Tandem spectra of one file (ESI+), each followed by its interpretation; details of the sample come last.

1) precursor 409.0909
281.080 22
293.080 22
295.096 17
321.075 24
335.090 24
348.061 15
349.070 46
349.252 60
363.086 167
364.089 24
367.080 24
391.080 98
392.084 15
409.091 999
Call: Likely formula C22H16O8 ([M+H]+, ion C22H17O8+). It comes off at 6.3 min.
Peak assignments: 409.091 precursor | 391.080 C22H15O7+ loss of H2O | 367.080 C20H15O7+ loss of C2H2O | 363.086 C21H15O6+ loss of CH2O2 | 349.070 C20H13O6+ loss of C2H4O2 | 335.090 C20H15O5+ loss of C2H2O3 | 321.075 C19H13O5+ loss of C3H4O3 | 295.096 C18H15O4+ loss of C4H2O4 | 293.080 C18H13O4+ loss of C4H4O4 | 281.080 C17H13O4+ loss of C5H4O4

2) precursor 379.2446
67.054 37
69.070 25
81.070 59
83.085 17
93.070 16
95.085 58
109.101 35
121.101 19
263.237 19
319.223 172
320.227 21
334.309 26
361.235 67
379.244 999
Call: Likely formula C20H36O5 ([M+Na]+, ion C20H36NaO5+). It comes off at 6.4 min.
Peak assignments: 379.244 precursor | 361.235 C20H34NaO4+ loss of H2O | 319.223 C18H32NaO3+ loss of C2H4O2 | 263.237 C18H31O+ loss of C2H5NaO4 | 109.101 C8H13+ | 95.085 C7H11+ | 93.070 C7H9+ | 83.085 C6H11+ | 81.070 C6H9+ | 69.070 C5H9+ | 67.054 C5H7+

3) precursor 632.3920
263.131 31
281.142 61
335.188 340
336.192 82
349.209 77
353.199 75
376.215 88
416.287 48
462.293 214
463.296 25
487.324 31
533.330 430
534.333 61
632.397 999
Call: No confident match or formula. It comes off at 6.3 min.

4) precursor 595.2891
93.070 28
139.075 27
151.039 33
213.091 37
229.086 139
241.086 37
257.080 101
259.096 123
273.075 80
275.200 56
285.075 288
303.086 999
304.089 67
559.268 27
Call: The ion is C34H43O9+. It comes off at 6.4 min.
Peak assignments: 303.086 C16H15O6+ | 285.075 C16H13O5+ | 275.200 C18H27O2+ | 273.075 C15H13O5+ | 259.096 C15H15O4+ | 257.080 C15H13O4+ | 229.086 C14H13O3+

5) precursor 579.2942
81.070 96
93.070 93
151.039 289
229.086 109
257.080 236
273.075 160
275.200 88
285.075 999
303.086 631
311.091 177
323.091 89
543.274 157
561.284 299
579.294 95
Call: The ion is C34H43O8+. It comes off at 6.7 min.
Peak assignments: 579.294 precursor | 561.284 C34H41O7+ loss of H2O | 543.274 C34H39O6+ loss of 2 H2O | 323.091 C19H15O5+ | 311.091 C18H15O5+ | 303.086 C16H15O6+ | 285.075 C16H13O5+ | 275.200 C18H27O2+ | 273.075 C15H13O5+ | 257.080 C15H13O4+ | 229.086 C14H13O3+ | 151.039 C8H7O3+ | 93.070 C7H9+ | 81.070 C6H9+

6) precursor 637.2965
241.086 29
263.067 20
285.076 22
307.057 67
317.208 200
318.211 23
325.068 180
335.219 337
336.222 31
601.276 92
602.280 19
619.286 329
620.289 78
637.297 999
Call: Likely formula C34H46O10 ([M+Na]+, ion C34H46NaO10+). It comes off at 6.7 min.
Peak assignments: 637.297 precursor | 619.286 C34H44NaO9+ loss of H2O | 335.219 C18H32NaO4+ | 325.068 C16H14NaO6+ | 317.208 C18H30NaO3+ | 307.057 C16H12NaO5+ | 285.076 C16H13O5+ | 263.067 C15H12NaO3+ | 241.086 C15H13O3+

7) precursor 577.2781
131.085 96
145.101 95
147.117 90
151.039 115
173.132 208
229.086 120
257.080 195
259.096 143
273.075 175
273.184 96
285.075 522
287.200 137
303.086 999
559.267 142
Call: The ion is C34H41O8+. It comes off at 6.4 min.
Peak assignments: 559.267 C34H39O7+ loss of H2O | 303.086 C16H15O6+ | 287.200 C19H27O2+ | 285.075 C16H13O5+ | 273.184 C18H25O2+ | 273.075 C15H13O5+ | 259.096 C15H15O4+ | 257.080 C15H13O4+ | 229.086 C14H13O3+ | 173.132 C13H17+ | 151.039 C8H7O3+ | 147.117 C11H15+ | 145.101 C11H13+ | 131.085 C10H11+

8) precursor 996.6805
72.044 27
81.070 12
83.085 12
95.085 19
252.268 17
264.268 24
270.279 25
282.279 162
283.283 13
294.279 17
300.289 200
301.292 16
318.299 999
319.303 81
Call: Unassigned. It comes off at 6.0 min.

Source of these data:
Sample origin: Alternaria
Instrument: Q Exactive
Study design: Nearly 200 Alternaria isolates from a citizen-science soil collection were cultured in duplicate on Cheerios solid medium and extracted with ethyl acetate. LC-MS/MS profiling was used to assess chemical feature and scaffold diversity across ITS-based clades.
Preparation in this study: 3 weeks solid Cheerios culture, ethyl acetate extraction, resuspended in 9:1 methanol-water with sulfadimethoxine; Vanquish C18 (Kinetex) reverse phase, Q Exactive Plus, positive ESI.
Extract: ethyl acetate
Time: 3 weeks
Method: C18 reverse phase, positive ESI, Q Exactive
Material: fungal culture extract
Dataset: Chemical and Genetic Fungal Diversity
